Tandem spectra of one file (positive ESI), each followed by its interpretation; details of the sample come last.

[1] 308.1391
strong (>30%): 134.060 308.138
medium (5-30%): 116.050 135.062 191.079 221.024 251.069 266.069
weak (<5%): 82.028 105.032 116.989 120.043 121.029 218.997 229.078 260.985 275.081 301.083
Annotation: Likely formula C18H17N3O2 ([M+H]+, ion C18H18N3O2+). It comes off at 4.7 min.
Annotated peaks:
- 308.138 = precursor
- 229.078 = C16H9N2+
- 134.060 = C8H8NO+
- 116.050 = C8H6N+
Candidates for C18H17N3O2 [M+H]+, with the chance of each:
- Anitrazafen, COc1ccc(-c2nnc(C)nc2-c2ccc(OC)cc2)cc1 0.36
- CNc1ccccc1C(=O)NCC(=O)c1c[nH]c2ccccc12 (in silico) 0.07
- none of these 0.57

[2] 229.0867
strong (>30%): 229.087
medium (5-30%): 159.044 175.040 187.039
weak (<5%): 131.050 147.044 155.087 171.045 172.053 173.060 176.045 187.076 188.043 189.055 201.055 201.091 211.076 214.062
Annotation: The ion is C14H13O3+. It comes off at 4.7 min.
Annotated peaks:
- 229.087 = precursor
- 211.076 = C14H11O2+
- 201.091 = C13H13O2+
- 201.055 = C12H9O3+
- 189.055 = C11H9O3+
- 187.076 = C12H11O2+
- 187.039 = C11H7O3+
- 175.040 = C10H7O3+
- 173.060 = C11H9O2+
- 159.044 = C10H7O2+
- 147.044 = C9H7O2+
- 131.050 = C9H7O+

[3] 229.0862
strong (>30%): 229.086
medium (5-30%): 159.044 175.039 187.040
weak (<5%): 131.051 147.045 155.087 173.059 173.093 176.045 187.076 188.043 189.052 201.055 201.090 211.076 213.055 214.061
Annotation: The ion is C14H13O3+. It comes off at 4.7 min.
Annotated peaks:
- 229.086 = precursor
- 201.055 = C12H9O3+
- 187.076 = C12H11O2+
- 187.040 = C11H7O3+
- 175.039 = C10H7O3+
- 173.059 = C11H9O2+
- 159.044 = C10H7O2+
- 155.087 = C12H11+
- 147.045 = C9H7O2+
- 131.051 = C9H7O+

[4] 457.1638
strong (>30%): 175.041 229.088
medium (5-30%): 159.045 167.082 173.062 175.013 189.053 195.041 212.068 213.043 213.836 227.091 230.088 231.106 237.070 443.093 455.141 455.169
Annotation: The ion is C28H25O6+. This ion alone may not settle the call. It comes off at 4.7 min.
Annotated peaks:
- 229.088 = C14H13O3+
- 227.091 = C11H15O5+
- 175.041 = C10H7O3+
- 159.045 = C10H7O2+

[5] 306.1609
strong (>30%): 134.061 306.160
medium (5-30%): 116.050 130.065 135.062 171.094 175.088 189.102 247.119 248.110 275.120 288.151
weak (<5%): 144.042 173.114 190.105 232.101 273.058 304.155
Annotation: Likely formula C19H19N3O ([M+H]+, ion C19H20N3O+). It comes off at 4.8 min.
Annotated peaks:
- 288.151 = C19H18N3+
- 275.120 = C18H15N2O+
- 248.110 = C17H14NO+
- 189.102 = C11H13N2O+
- 175.088 = C10H11N2O+
- 171.094 = C11H11N2+
- 134.061 = C8H8NO+
- 130.065 = C9H8N+
- 116.050 = C8H6N+

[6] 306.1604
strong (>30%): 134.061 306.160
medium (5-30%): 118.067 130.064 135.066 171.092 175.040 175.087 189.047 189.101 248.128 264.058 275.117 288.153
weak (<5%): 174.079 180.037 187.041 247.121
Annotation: Likely formula C19H19N3O ([M+H]+, ion C19H20N3O+). It comes off at 4.8 min.
Annotated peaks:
- 306.160 = precursor
- 288.153 = C19H18N3+
- 275.117 = C18H15N2O+
- 189.101 = C11H13N2O+
- 175.087 = C10H11N2O+
- 171.092 = C11H11N2+
- 134.061 = C8H8NO+
- 118.067 = C8H8N+

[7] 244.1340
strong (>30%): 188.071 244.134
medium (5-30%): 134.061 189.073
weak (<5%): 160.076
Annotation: Likely formula C15H17NO2 ([M+H]+, ion C15H18NO2+). Class: Quinolines and derivatives. It comes off at 4.9 min.
Annotated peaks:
- 244.134 = precursor
- 188.071 = C11H10NO2+
- 134.061 = C8H8NO+
Candidates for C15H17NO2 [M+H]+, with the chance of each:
- Cn1c(=O)c2c(c3ccccc31)OC(C)(C)CC2 0.20
- none of these 0.80

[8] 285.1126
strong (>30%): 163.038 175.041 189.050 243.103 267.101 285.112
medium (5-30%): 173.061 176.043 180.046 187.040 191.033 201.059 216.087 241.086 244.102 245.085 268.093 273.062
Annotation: The ion is C17H17O4+. It comes off at 5.1 min.
Annotated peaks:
- 285.112 = precursor
- 267.101 = C17H15O3+
- 243.103 = C15H15O3+
- 241.086 = C15H13O3+
- 191.033 = C10H7O4+
- 187.040 = C11H7O3+
- 175.041 = C10H7O3+
- 173.061 = C11H9O2+
- 163.038 = C9H7O3+

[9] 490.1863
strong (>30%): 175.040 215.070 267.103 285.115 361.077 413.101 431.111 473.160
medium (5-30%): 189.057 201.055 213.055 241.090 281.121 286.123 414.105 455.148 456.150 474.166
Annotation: The ion is C28H28NO7+. Class: Coumarins and derivatives. It comes off at 5.1 min.
Annotated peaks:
- 473.160 = C28H25O7+
- 455.148 = C28H23O6+
- 431.111 = C25H19O7+
- 413.101 = C25H17O6+
- 286.123 = C20H16NO+
- 285.115 = C17H17O4+
- 267.103 = C17H15O3+
- 215.070 = C13H11O3+
- 213.055 = C13H9O3+
- 201.055 = C12H9O3+
- 189.057 = C11H9O3+
- 175.040 = C10H7O3+

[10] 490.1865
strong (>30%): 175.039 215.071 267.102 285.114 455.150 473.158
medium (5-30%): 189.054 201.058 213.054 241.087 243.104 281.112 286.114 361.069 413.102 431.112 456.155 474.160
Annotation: Likely formula C28H24O7 ([M+NH4]+, ion C28H28NO7+). Class: Coumarins and derivatives. It comes off at 5.2 min.
Annotated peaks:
- 473.158 = C28H25O7+
- 455.150 = C28H23O6+
- 431.112 = C25H19O7+
- 413.102 = C25H17O6+
- 361.069 = C21H13O6+
- 285.114 = C17H17O4+
- 267.102 = C17H15O3+
- 243.104 = C15H15O3+
- 241.087 = C15H13O3+
- 215.071 = C13H11O3+
- 213.054 = C13H9O3+
- 189.054 = C11H9O3+
- 175.039 = C10H7O3+

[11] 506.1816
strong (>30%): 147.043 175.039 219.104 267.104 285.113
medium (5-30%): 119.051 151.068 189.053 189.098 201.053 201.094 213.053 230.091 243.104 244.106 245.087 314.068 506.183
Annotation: Unknown. It comes off at 5.2 min.

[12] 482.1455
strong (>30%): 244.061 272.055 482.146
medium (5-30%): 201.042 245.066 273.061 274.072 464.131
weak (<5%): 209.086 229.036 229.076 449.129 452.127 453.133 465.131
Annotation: Likely formula C25H23NO9 ([M+H]+, ion C25H24NO9+). It comes off at 5.2 min.
Annotated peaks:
- 482.146 = precursor
- 274.072 = C14H12NO5+
- 273.061 = C11H13O8+
- 272.055 = C14H10NO5+
- 244.061 = C13H10NO4+
- 229.036 = C9H9O7+

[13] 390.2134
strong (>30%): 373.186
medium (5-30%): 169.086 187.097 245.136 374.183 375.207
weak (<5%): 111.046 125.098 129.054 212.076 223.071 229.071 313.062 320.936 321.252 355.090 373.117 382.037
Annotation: Likely formula C18H28O8 ([M+NH4]+, ion C18H32NO8+). It comes off at 5.3 min.
Annotated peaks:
- 374.183 = C17H28NO8+
- 373.186 = C18H29O8+
- 187.097 = C9H15O4+
- 169.086 = C9H13O3+
Candidates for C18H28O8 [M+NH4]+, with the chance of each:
- O=C1CCCCC(=O)OCCCOC(=O)CCCCC(=O)OCCCO1 (in silico) 0.09
- CC1COC(=O)CCCCC(=O)OC(C)COC(=O)CCCCC(=O)O1 (in silico) 0.05
- CC1COC(=O)CCCCC(=O)OCC(C)OC(=O)CCCCC(=O)O1 (in silico) 0.03
- none of these 0.83

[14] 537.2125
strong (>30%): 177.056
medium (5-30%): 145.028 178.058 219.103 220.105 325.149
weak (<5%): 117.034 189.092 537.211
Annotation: Likely formula C30H32O9 ([M+H]+, ion C30H33O9+). It comes off at 5.3 min.
Annotated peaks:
- 537.211 = precursor
- 219.103 = C13H15O3+
- 177.056 = C10H9O3+
- 145.028 = C9H5O2+
Candidates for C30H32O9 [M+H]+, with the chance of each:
- 9-O-Feruloyllariciresinol, COc1cc(C=CC(=O)OCC2C(Cc3ccc(O)c(OC)c3)COC2c2ccc(O)c(OC)c2)ccc1O 0.44
- COc1cc(C=CC(=O)OCC2C(CO)Cc3cc(OC)c(O)cc3C2c2ccc(O)c(OC)c2)ccc1O 0.11
- none of these 0.45

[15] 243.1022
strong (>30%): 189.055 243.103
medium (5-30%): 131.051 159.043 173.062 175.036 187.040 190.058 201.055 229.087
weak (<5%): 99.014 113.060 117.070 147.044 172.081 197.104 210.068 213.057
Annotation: The ion is C15H15O3+. Class: Coumarins and derivatives. It comes off at 5.4 min.
Annotated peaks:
- 243.103 = precursor
- 229.087 = C14H13O3+
- 213.057 = C13H9O3+
- 201.055 = C12H9O3+
- 189.055 = C11H9O3+
- 187.040 = C11H7O3+
- 159.043 = C10H7O2+
- 147.044 = C9H7O2+
- 131.051 = C9H7O+
- 117.070 = C9H9+
- 113.060 = C6H9O2+

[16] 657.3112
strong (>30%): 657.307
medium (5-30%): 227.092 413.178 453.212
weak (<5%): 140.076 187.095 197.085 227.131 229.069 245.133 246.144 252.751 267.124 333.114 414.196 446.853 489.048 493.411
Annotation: Unassigned. It comes off at 5.5 min.

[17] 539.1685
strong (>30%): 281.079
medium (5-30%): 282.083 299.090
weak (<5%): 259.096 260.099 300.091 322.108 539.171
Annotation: The ion is C30H28NaO8+. It comes off at 5.8 min.

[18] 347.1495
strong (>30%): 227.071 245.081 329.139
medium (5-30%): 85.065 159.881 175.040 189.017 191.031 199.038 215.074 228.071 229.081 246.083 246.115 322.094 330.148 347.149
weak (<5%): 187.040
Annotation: Likely formula C19H22O6 ([M+H]+, ion C19H23O6+). Class: Coumarins and derivatives. It comes off at 5.9 min.
Annotated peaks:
- 347.149 = precursor
- 329.139 = C19H21O5+
- 245.081 = C14H13O4+
- 227.071 = C14H11O3+
- 187.040 = C11H7O3+
- 175.040 = C10H7O3+
- 85.065 = C5H9O+
Candidates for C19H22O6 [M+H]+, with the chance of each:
- CC(C)CC(=O)OC1C(O)c2c(ccc3ccc(=O)oc23)OC1(C)C 0.47
- CCC(C)C(=O)OC1C(O)c2c(ccc3ccc(=O)oc23)OC1(C)C 0.08
- CC(C)CC(=O)OC1c2c(ccc3ccc(=O)oc23)OC(C)(C)C1O 0.03
- none of these 0.42

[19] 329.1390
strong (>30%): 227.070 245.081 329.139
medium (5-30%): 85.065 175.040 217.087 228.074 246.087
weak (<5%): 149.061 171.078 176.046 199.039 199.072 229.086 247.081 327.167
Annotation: The ion is C19H21O5+. Class: Coumarins and derivatives. Possibly formed in the source. It comes off at 5.9 min.
Annotated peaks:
- 329.139 = precursor
- 245.081 = C14H13O4+
- 227.070 = C14H11O3+
- 217.087 = C13H13O3+
- 175.040 = C10H7O3+
- 85.065 = C5H9O+

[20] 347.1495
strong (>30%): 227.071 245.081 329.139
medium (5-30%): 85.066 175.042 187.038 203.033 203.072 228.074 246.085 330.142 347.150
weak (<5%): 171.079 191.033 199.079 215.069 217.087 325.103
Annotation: Likely formula C19H22O6 ([M+H]+, ion C19H23O6+). Class: Coumarins and derivatives. It comes off at 5.9 min.
Annotated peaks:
- 347.150 = precursor
- 329.139 = C19H21O5+
- 245.081 = C14H13O4+
- 227.071 = C14H11O3+
- 203.072 = C12H11O3+
- 203.033 = C11H7O4+
- 187.038 = C11H7O3+
- 85.066 = C5H9O+
Candidates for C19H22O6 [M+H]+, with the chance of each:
- CC(C)CC(=O)OC1C(O)c2c(ccc3ccc(=O)oc23)OC1(C)C 0.47
- CCC(C)C(=O)OC1C(O)c2c(ccc3ccc(=O)oc23)OC1(C)C 0.08
- CC(C)CC(=O)OC1c2c(ccc3ccc(=O)oc23)OC(C)(C)C1O 0.03
- none of these 0.42

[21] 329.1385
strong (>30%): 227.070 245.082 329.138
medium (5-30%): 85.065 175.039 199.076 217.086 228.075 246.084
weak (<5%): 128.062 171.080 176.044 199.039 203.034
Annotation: The ion is C19H21O5+. Class: Coumarins and derivatives. Possibly formed in the source. It comes off at 5.9 min.
Annotated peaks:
- 329.138 = precursor
- 245.082 = C14H13O4+
- 227.070 = C14H11O3+
- 217.086 = C13H13O3+
- 199.076 = C13H11O2+
- 175.039 = C10H7O3+
- 85.065 = C5H9O+

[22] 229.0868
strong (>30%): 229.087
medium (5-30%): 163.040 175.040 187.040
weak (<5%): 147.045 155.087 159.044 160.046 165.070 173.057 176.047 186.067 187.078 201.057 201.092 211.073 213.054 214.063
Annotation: The ion is C14H13O3+. It comes off at 5.9 min.
Annotated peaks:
- 229.087 = precursor
- 213.054 = C13H9O3+
- 201.092 = C13H13O2+
- 201.057 = C12H9O3+
- 187.040 = C11H7O3+
- 175.040 = C10H7O3+
- 165.070 = C13H9+
- 163.040 = C9H7O3+
- 159.044 = C10H7O2+
- 155.087 = C12H11+
- 147.045 = C9H7O2+

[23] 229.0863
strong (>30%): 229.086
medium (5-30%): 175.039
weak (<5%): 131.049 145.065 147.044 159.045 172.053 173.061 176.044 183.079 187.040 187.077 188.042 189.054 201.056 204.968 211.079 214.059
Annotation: The ion is C14H13O3+. It comes off at 6.0 min.
Annotated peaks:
- 229.086 = precursor
- 201.056 = C12H9O3+
- 189.054 = C11H9O3+
- 187.077 = C12H11O2+
- 187.040 = C11H7O3+
- 175.039 = C10H7O3+
- 173.061 = C11H9O2+
- 159.045 = C10H7O2+
- 147.044 = C9H7O2+
- 145.065 = C10H9O+
- 131.049 = C9H7O+

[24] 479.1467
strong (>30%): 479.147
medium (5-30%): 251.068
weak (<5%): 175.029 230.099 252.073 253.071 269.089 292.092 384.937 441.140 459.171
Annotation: The ion is C28H24NaO6+. Class: Coumarins and derivatives. It comes off at 6.0 min.
Annotated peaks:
- 479.147 = precursor
- 251.068 = C14H12NaO3+

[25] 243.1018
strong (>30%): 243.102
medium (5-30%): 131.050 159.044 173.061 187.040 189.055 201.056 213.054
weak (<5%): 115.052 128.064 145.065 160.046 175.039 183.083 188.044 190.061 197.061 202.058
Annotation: The ion is C15H15O3+. Class: Coumarins and derivatives. It comes off at 6.0 min.
Annotated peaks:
- 243.102 = precursor
- 213.054 = C13H9O3+
- 201.056 = C12H9O3+
- 197.061 = C13H9O2+
- 189.055 = C11H9O3+
- 187.040 = C11H7O3+
- 175.039 = C10H7O3+
- 173.061 = C11H9O2+
- 159.044 = C10H7O2+
- 145.065 = C10H9O+
- 131.050 = C9H7O+

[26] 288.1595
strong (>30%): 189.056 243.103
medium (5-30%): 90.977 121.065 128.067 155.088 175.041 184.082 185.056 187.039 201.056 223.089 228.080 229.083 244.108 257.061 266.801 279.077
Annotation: The ion is C17H22NO3+. It comes off at 6.0 min.
Annotated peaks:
- 243.103 = C15H15O3+
- 201.056 = C12H9O3+
- 189.056 = C11H9O3+
- 187.039 = C11H7O3+
- 121.065 = C8H9O+

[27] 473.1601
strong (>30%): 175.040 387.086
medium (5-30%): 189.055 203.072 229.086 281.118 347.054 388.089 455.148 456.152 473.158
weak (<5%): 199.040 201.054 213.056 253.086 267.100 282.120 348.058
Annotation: Likely formula C28H24O7 ([M+H]+, ion C28H25O7+). Class: Coumarins and derivatives. It comes off at 6.3 min.
Annotated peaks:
- 473.158 = precursor
- 455.148 = C28H23O6+
- 387.086 = C23H15O6+
- 347.054 = C20H11O6+
- 281.118 = C18H17O3+
- 253.086 = C16H13O3+
- 229.086 = C14H13O3+
- 213.056 = C13H9O3+
- 203.072 = C12H11O3+
- 189.055 = C11H9O3+
- 175.040 = C10H7O3+
Candidates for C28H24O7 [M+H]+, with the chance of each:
- CC1=CC2c3c(ccc4ccc(=O)oc34)OC(C(O)c3c(O)ccc4ccc(=O)oc34)C2(C)CC1 0.10
- none of these 0.90

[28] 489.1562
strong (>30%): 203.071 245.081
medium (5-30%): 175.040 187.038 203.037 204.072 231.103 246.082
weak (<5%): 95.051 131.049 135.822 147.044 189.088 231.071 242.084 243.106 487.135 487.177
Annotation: The ion is C28H25O8+. Class: Coumarins and derivatives. It comes off at 6.4 min.
Annotated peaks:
- 245.081 = C14H13O4+
- 231.103 = C14H15O3+
- 203.071 = C12H11O3+
- 187.038 = C11H7O3+
- 175.040 = C10H7O3+

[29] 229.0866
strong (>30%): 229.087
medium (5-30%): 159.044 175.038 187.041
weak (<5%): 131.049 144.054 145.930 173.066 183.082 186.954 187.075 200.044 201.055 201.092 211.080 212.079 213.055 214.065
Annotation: Likely formula C14H12O3 ([M+H]+, ion C14H13O3+). It comes off at 6.5 min.
Annotated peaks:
- 229.087 = precursor
- 213.055 = C13H9O3+
- 201.092 = C13H13O2+
- 201.055 = C12H9O3+
- 187.075 = C12H11O2+
- 183.082 = C13H11O+
- 175.038 = C10H7O3+
- 159.044 = C10H7O2+
- 131.049 = C9H7O+
Candidates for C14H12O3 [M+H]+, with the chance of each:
- Seselin, CC1(C)C=Cc2c(ccc3ccc(=O)oc23)O1 0.18
- Xanthyletin, CC1(C)C=Cc2cc3ccc(=O)oc3cc2O1 0.11
- none of these 0.71

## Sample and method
Source: Citrus sinensis
MS platform: maXis 4G
Preparation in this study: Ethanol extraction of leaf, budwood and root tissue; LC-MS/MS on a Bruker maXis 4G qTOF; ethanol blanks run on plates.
Strain: Ruby Red scion
Extract: ethanol
Disease rating: 2
Setting: orchard grove
Genotype: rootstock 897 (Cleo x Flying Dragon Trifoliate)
Material: Roots
Health: Survivor
Title: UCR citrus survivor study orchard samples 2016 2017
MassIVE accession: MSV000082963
